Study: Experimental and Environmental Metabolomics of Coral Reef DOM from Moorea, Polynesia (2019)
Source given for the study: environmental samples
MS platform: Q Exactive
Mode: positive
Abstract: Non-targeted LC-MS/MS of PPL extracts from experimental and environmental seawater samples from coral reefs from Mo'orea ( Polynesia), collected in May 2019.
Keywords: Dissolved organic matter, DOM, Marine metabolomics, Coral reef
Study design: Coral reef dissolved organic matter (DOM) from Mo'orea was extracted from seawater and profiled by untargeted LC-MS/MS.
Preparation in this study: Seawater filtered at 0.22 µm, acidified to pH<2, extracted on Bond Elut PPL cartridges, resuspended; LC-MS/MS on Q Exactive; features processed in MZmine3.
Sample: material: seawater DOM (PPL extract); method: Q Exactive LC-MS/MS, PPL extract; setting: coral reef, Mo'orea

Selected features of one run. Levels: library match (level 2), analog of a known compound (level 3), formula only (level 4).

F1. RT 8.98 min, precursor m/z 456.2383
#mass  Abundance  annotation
143.0857  8  C11H11+
145.1013  5  C11H13+
159.0806  4  C11H11O+
171.0806  100  C12H11O+
173.0962  5  C12H13O+
209.0962  7  C15H13O+
339.1747  9  C25H23O+
349.1591  8
367.1696  21  C26H23O2+ loss of H11NO4
385.1801  12  C26H25O3+ loss of H9NO3
ID: Likely formula C26H30O6 ([M+NH4]+, ion C26H34NO6+).

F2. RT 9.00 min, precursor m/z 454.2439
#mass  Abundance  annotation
89.0598  34  C4H9O2+
117.0910  35  C6H13O2+
129.0699  100  C10H9+
135.1016  9  C6H15O3+
157.1013  9  C12H13+
185.0962  46  C13H13O+
257.1174  35
332.2797  14
346.2955  8
347.1489  11
ID: Likely formula C23H32O8 ([M+NH4]+, ion C23H36NO8+).

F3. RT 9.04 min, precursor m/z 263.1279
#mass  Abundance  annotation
129.0698  19  C10H9+
143.0856  36  C11H11+
157.1013  54  C12H13+
167.0856  4  C13H11+ loss of C2H8O4
171.0804  33  C12H11O+ loss of C3H8O3
185.0961  100  C13H13O+ loss of C2H6O3
203.1066  5  C13H15O2+ loss of C2H4O2
213.0910  79  C14H13O2+ loss of CH6O2
217.1223  5  C14H17O2+ loss of CH2O2
231.1016  28  C14H15O3+ loss of CH4O
ID: Composition C15H19O4+; not identified further.

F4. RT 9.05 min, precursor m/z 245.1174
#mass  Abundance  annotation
129.0700  5  C10H9+
143.0857  9  C11H11+
157.1014  14  C12H13+ loss of C3H4O3
171.0806  67  C12H11O+ loss of C3H6O2
185.0963  31  C13H13O+ loss of C2H4O2
213.0912  100  C14H13O2+ loss of CH4O
227.1072  9  C15H15O2+ loss of H2O
227.1431  8
228.0756  9
245.1177  11  C15H17O3+ (precursor)
ID: Composition C15H17O3+; not identified further.

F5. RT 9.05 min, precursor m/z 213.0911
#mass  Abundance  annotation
107.0856  5
129.0701  5  C10H9+ loss of C4H4O2
135.1168  6
143.0857  14  C11H11+ loss of C3H2O2
157.1014  15  C12H13+ loss of C2O2
167.0858  6  C13H11+ loss of CH2O2
171.0806  76  C12H11O+ loss of C2H2O
171.1166  6
185.0963  35  C13H13O+ loss of CO
213.0912  100  C14H13O2+ (precursor)
ID: Composition C14H13O2+; not identified further.

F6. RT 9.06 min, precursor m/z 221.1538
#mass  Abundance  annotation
93.0700  46  C7H9+
95.0492  33  C6H7O+
95.0856  32  C7H11+
107.0856  29  C8H11+
121.0649  19  C8H9O+
135.1169  20  C10H15+ loss of C4H6O2
175.1483  24  C13H19+ loss of CH2O2
185.1326  39  C14H17+ loss of 2 H2O
203.1432  70  C14H19O+ loss of H2O
221.1538  100  C14H21O2+ (precursor)
ID: Composition C14H21O2+; not identified further.

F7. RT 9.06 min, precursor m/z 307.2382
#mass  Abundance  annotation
205.1703  3
261.2328  23  C17H29N2+ loss of CH2O2
289.2277  100  C18H29N2O+ loss of H2O
307.2382  58  C18H31N2O2+ (precursor)
ID: Composition C18H31N2O2+; not identified further.

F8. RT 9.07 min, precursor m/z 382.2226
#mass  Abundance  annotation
117.0911  100  C6H13O2+
129.0700  76  C10H9+
157.1014  38  C12H13+
185.0963  46  C13H13O+
203.1069  29  C13H15O2+
213.0912  54
257.1175  34
275.1281  35
319.1904  20  C19H27O4+ loss of CH5NO2
347.1857  26  C20H27O5+ loss of H2O + NH3
ID: Likely formula C20H28O6 ([M+NH4]+, ion C20H32NO6+).

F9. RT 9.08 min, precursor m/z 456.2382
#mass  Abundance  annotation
105.0700  23  C8H9+
143.0856  20  C11H11+
171.0806  100  C12H11O+
223.0757  62  C15H11O2+
227.1071  19  C15H15O2+
339.1742  16  C25H23O+
357.1846  24  C25H25O2+ loss of CH9NO4
367.1700  29  C26H23O2+ loss of H11NO4
385.1803  58  C26H25O3+ loss of H9NO3
403.1905  30  C26H27O4+ loss of 2 H2O + NH3
ID: Likely formula C26H30O6 ([M+NH4]+, ion C26H34NO6+).

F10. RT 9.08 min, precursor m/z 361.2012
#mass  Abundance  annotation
89.0598  10
117.0911  56  C6H13O2+
143.0856  26  C11H11+
166.0779  4
171.1169  53  C13H15+
181.1012  22  C14H13+
199.1118  21  C14H15O+
209.0963  28
227.1069  100  C15H15O2+
271.1331  22  C17H19O3+ loss of C4H10O2
ID: Composition C21H29O5+; not identified further.

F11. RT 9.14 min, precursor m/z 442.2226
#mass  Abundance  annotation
143.0856  23  C11H11+
171.0805  100  C12H11O+
211.0754  68  C14H11O2+
231.1016  40  C14H15O3+
325.1588  35  C24H21O+
343.1694  52  C24H23O2+ loss of CH9NO4
353.1538  34  C25H21O2+ loss of H11NO4
361.1799  25  C24H25O3+ loss of CH7NO3
371.1643  98  C25H23O3+ loss of H9NO3
389.1749  70  C25H25O4+ loss of 2 H2O + NH3
ID: Composition C25H32NO6+; not identified further.

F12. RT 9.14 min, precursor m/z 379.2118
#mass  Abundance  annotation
89.0598  22
99.0442  38  C5H7O2+
105.0699  21  C8H9+
117.0911  100  C6H13O2+
120.0808  24
143.0857  96  C11H11+
171.1170  84  C13H15+
199.1118  33  C14H15O+
217.1226  80  C14H17O2+
227.1070  37
ID: Best formula C21H30O6 as [M+H]+; not identified further.

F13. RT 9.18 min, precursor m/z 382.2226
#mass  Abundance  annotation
117.0911  35  C6H13O2+
129.0699  33  C10H9+
157.1014  69  C12H13+
159.1170  33  C12H15+
185.0963  27  C13H13O+
203.1068  71  C13H15O2+
229.1226  26
231.1382  100  C15H19O2+
257.1174  32
275.1281  84
ID: Likely formula C20H28O6 ([M+NH4]+, ion C20H32NO6+).

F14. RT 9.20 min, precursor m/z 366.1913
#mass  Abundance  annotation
105.0547  14  C4H9O3+
143.0856  100  C11H11+
171.1169  16  C13H15+
189.0911  24  C12H13O2+
199.1118  15  C14H15O+
217.1225  11  C14H17O2+
225.0912  8
239.1068  6  C16H15O2+
267.1017  12  C17H15O3+ loss of C2H13NO3
275.1280  25  C16H19O4+ loss of C3H9NO2
ID: Likely formula C19H24O6 ([M+NH4]+, ion C19H28NO6+). Likely class: Prenol lipids.

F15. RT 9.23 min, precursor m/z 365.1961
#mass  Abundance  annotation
89.0598  41  C4H9O2+
117.0910  100  C6H13O2+
129.0699  10  C10H9+
135.1016  71  C6H15O3+
143.0856  19  C11H11+
157.1013  20  C12H13+
171.0805  11  C12H11O+
185.0962  41  C13H13O+
213.0911  30
275.1279  4
ID: Likely formula C20H28O6 ([M+H]+, ion C20H29O6+).

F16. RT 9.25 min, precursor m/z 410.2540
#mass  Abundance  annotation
89.0598  32
93.0699  36  C7H9+
107.0858  29  C8H11+
117.0912  100  C6H13O2+
133.1012  29  C10H13+
135.1017  82  C6H15O3+
143.0857  47  C11H11+
157.1015  32  C12H13+
189.0916  27  C12H13O2+
375.2213  40
ID: Likely formula C22H32O6 ([M+NH4]+, ion C22H36NO6+).

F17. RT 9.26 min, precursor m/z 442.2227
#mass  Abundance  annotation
159.0806  26  C11H11O+
171.0805  100  C12H11O+
211.0754  30  C14H11O2+
213.0910  24  C14H13O2+
223.0755  36  C15H11O2+
231.1015  37  C14H15O3+
325.1588  29  C24H21O+
343.1694  51  C24H23O2+ loss of CH9NO4
371.1643  64  C25H23O3+ loss of H9NO3
389.1749  34  C25H25O4+ loss of 2 H2O + NH3
ID: Composition C25H32NO6+; not identified further.

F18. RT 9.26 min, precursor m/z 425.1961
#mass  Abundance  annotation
143.0857  27  C11H11+
157.1013  14  C12H13+
171.0806  100  C12H11O+
185.0962  15  C13H13O+
213.0912  20  C14H13O2+
231.1018  18  C14H15O3+
283.1482  12  C22H19+
325.1590  26  C24H21O+
343.1696  42  C24H23O2+ loss of CH6O4
371.1645  11  C25H23O3+ loss of 3 H2O
ID: Composition C25H29O6+; not identified further.

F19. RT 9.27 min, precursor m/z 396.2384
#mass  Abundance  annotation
117.0910  19  C6H13O2+
143.0856  35  C11H11+
155.0855  28  C12H11+
181.1012  92  C14H13+
189.0910  20  C12H13O2+
199.1118  100  C14H15O+
227.1068  13
243.1381  20
271.1330  39
333.2061  26  C20H29O4+ loss of CH5NO2
ID: Likely formula C21H30O6 ([M+NH4]+, ion C21H34NO6+).

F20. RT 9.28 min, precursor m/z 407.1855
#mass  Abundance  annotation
143.0858  32  C11H11+
157.1014  15  C12H13+
171.0806  100  C12H11O+
185.0963  16  C13H13O+
211.0756  25  C14H11O2+
213.0913  19  C14H13O2+
231.1018  19  C14H15O3+
325.1589  25  C24H21O+ loss of CH6O4
343.1696  42  C24H23O2+ loss of CH2O2 + H2O
371.1644  18  C25H23O3+ loss of 2 H2O
ID: Composition C25H27O5+; not identified further.

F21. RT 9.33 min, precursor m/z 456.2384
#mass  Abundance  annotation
143.0857  32  C11H11+
171.0806  100  C12H11O+
171.1168  29  C13H15+
173.0962  29  C12H13O+
245.1174  44  C15H17O3+
339.1747  36  C25H23O+
357.1852  70  C25H25O2+ loss of CH9NO4
367.1695  23  C26H23O2+ loss of H11NO4
385.1801  29  C26H25O3+ loss of H9NO3
403.1907  37  C26H27O4+ loss of 2 H2O + NH3
ID: Composition C26H34NO6+; not identified further.

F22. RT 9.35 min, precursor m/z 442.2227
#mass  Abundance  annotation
131.0857  43  C10H11+
159.0807  25  C11H11O+
171.0806  57  C12H11O+
211.0756  39  C14H11O2+
223.0757  80  C15H11O2+
225.0916  21  C15H13O2+
343.1687  42  C24H23O2+ loss of CH9NO4
353.1541  26  C25H21O2+ loss of H11NO4
371.1646  100  C25H23O3+ loss of H9NO3
389.1748  50  C25H25O4+ loss of 2 H2O + NH3
ID: Composition C25H32NO6+; not identified further.

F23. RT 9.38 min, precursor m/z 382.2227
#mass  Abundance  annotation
89.0599  39  C4H9O2+
117.0911  95  C6H13O2+
129.0700  39  C10H9+
135.1017  100  C6H15O3+
157.1014  32  C12H13+
171.1380  31  C10H19O2+
185.0963  49  C13H13O+
213.0914  31
330.2513  28
347.1871  28
ID: Likely formula C20H28O6 ([M+NH4]+, ion C20H32NO6+).

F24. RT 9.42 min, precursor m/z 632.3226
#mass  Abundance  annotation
131.0857  17  C10H11+
143.0857  24  C11H11+
157.0650  12  C11H9O+
159.0807  18  C11H11O+
171.0806  100  C12H11O+
185.0962  12  C13H13O+
209.0961  13  C15H13O+
223.0757  14  C15H11O2+
311.1436  23  C23H19O+
543.2532  20  C37H35O4+ loss of H11NO4
ID: Likely formula C37H42O8 ([M+NH4]+, ion C37H46NO8+).

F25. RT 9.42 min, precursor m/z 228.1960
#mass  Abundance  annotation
81.0700  41  C6H9+
83.0856  34  C6H11+
95.0855  100  C7H11+
97.1011  28  C7H13+
109.1012  66  C8H13+
119.0855  20  C9H11+
133.1011  23  C10H13+ loss of C3H13NO2
147.1168  14  C11H15+ loss of C2H11NO2
175.1481  72  C13H19+ loss of 2 H2O + NH3
193.1586  29  C13H21O+ loss of H2O + NH3
ID: Composition C13H26NO2+; not identified further. Likely class: Fatty Acyls.

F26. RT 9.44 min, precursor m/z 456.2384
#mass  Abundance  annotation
105.0700  17  C8H9+
145.1013  17  C11H13+
171.0806  19  C12H11O+
173.0963  100  C12H13O+
197.0962  56  C14H13O+
223.0756  73  C15H11O2+
225.0912  41  C15H13O2+
243.1017  30  C15H15O3+
385.1801  40  C26H25O3+ loss of H9NO3
403.1907  33  C26H27O4+ loss of 2 H2O + NH3
ID: Likely formula C26H30O6 ([M+NH4]+, ion C26H34NO6+).

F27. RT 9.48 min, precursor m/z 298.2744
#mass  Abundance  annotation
81.0702  92  C6H9+
83.0858  71  C6H11+
95.0857  100  C7H11+
97.1014  76  C7H13+
109.1014  72  C8H13+
121.1013  50  C9H13+
133.1014  44  C10H13+
147.1170  42  C11H15+
245.2266  61  C18H29+ loss of 2 H2O + NH3
263.2352  51
ID: Composition C18H36NO2+; not identified further. Likely class: Fatty Acyls.

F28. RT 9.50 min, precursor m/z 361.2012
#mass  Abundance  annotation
89.0598  10
109.1013  5  C8H13+
117.0911  57  C6H13O2+
143.0857  37  C11H11+
171.1170  69  C13H15+
181.1013  25  C14H13+
199.1119  26  C14H15O+
209.0963  30
227.1069  100  C15H15O2+
271.1331  23  C17H19O3+ loss of C4H10O2
ID: Composition C21H29O5+; not identified further.

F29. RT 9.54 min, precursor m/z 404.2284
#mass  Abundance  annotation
83.0494  7  C5H7O+
101.0598  17  C5H9O2+
111.0441  48  C6H7O2+
129.0547  30  C6H9O3+
147.0653  10  C6H11O4+
183.1018  14  C10H15O3+
187.0966  100  C9H15O4+
201.1122  17  C10H17O4+
241.1436  30  C13H21O4+
387.2019  69  C19H31O8+ loss of NH3
ID: Likely formula C19H30O8 ([M+NH4]+, ion C19H34NO8+).

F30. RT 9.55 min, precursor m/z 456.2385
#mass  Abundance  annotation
171.0806  100  C12H11O+
173.0963  28  C12H13O+
197.0963  23  C14H13O+
223.0757  15  C15H11O2+
225.0913  19  C15H13O2+
335.1434  14
353.1539  17  C25H21O2+
357.1850  14  C25H25O2+ loss of CH9NO4
385.1802  20  C26H25O3+ loss of H9NO3
403.1907  15  C26H27O4+ loss of 2 H2O + NH3
ID: Likely formula C26H30O6 ([M+NH4]+, ion C26H34NO6+).

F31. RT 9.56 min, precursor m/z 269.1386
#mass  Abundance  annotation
107.0856  14  C8H11+
121.1013  51  C9H13+
135.0805  12  C9H11O+
149.0963  100  C10H13O+
163.0755  8  C10H11O2+
177.0912  66  C11H13O2+ loss of C3H8O3
181.1224  11  C11H17O2+ loss of C3H4O3
191.1068  13  C12H15O2+ loss of C2H6O3
209.1173  42  C12H17O3+ loss of C2H4O2
237.1124  14  C13H17O4+ loss of CH4O
ID: Composition C14H21O5+; not identified further.

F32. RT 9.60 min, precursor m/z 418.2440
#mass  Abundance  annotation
83.0491  6  C5H7O+
101.0596  28  C5H9O2+
111.0439  74  C6H7O2+
129.0544  65  C6H9O3+
147.0650  18  C6H11O4+
183.1014  29  C10H15O3+
201.1118  100  C10H17O4+
255.1588  5  C14H23O4+
329.1591  8
401.2166  20  C20H33O8+ loss of NH3
ID: C20H32O8, [M+NH4]+: (AA-BD)2 cylic or an isomer (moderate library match). C1CCOC(=O)CCCCC(=O)OCCCCOC(=O)CCCCC(=O)OC1

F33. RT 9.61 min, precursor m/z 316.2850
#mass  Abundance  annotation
81.0701  19  C6H9+
83.0857  15  C6H11+
85.1013  14  C6H13+
88.0758  45
95.0856  20  C7H11+
97.1013  14  C7H13+
106.0863  100
109.1013  12  C8H13+
245.2266  15  C18H29+ loss of H9NO3
263.2372  13  C18H31O+ loss of 2 H2O + NH3
ID: Composition C18H38NO3+; not identified further.

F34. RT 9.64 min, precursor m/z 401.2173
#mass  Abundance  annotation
83.0494  11  C5H7O+
101.0598  38  C5H9O2+
111.0442  80  C6H7O2+
129.0547  74  C6H9O3+
147.0653  35  C6H11O4+
183.1018  34  C10H15O3+
201.1123  100  C10H17O4+
255.1593  7  C14H23O4+
311.1493  2
329.1596  4
ID: Composition C20H33O8+; not identified further. Likely class: Carboxylic acids and derivatives.

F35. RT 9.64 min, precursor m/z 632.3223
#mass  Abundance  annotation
89.0599  17
131.0857  24  C10H11+
143.0858  36  C11H11+
155.0857  15  C12H11+
159.0806  22  C11H11O+
171.0807  100  C12H11O+
223.0757  38  C15H11O2+
311.1436  17  C23H19O+
525.2430  17
543.2539  23  C37H35O4+ loss of H11NO4
ID: Likely formula C37H42O8 ([M+NH4]+, ion C37H46NO8+).

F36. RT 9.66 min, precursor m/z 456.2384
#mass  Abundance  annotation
171.0806  45  C12H11O+
173.0963  100  C12H13O+
197.0962  69  C14H13O+
197.1171  27  C11H17O3+
213.0912  31  C14H13O2+
225.0913  66  C15H13O2+
243.1018  62  C15H15O3+
357.1852  49  C25H25O2+ loss of CH9NO4
385.1802  56  C26H25O3+ loss of H9NO3
403.1908  64  C26H27O4+ loss of 2 H2O + NH3
ID: Composition C26H34NO6+; not identified further.

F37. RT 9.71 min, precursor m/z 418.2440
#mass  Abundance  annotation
83.0493  5  C5H7O+
101.0598  20  C5H9O2+
111.0441  46  C6H7O2+
129.0547  52  C6H9O3+
147.0653  29  C6H11O4+
183.1017  26  C10H15O3+
201.1122  100  C10H17O4+
255.1592  5  C14H23O4+
329.1597  11
401.2175  29  C20H33O8+ loss of NH3
ID: [M+NH4]+ of C20H32O8. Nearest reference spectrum (AA-BD)2 cylic, O=C1CCCCC(=O)OCCCCOC(=O)CCCCC(=O)OCCCCO1; the fit is partial, so an isomer is as likely.

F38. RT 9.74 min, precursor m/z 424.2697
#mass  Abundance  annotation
89.0598  21
111.0441  33  C6H7O2+
117.0910  13  C6H13O2+
129.0547  25  C6H9O3+
135.1017  100  C6H15O3+
183.1019  22  C10H15O3+
187.0967  40  C9H15O4+
227.1071  21  C15H15O2+
241.1431  21  C13H21O4+
259.1543  61  C13H23O5+
ID: Best ion formula, uncertain: C23H38NO6+.
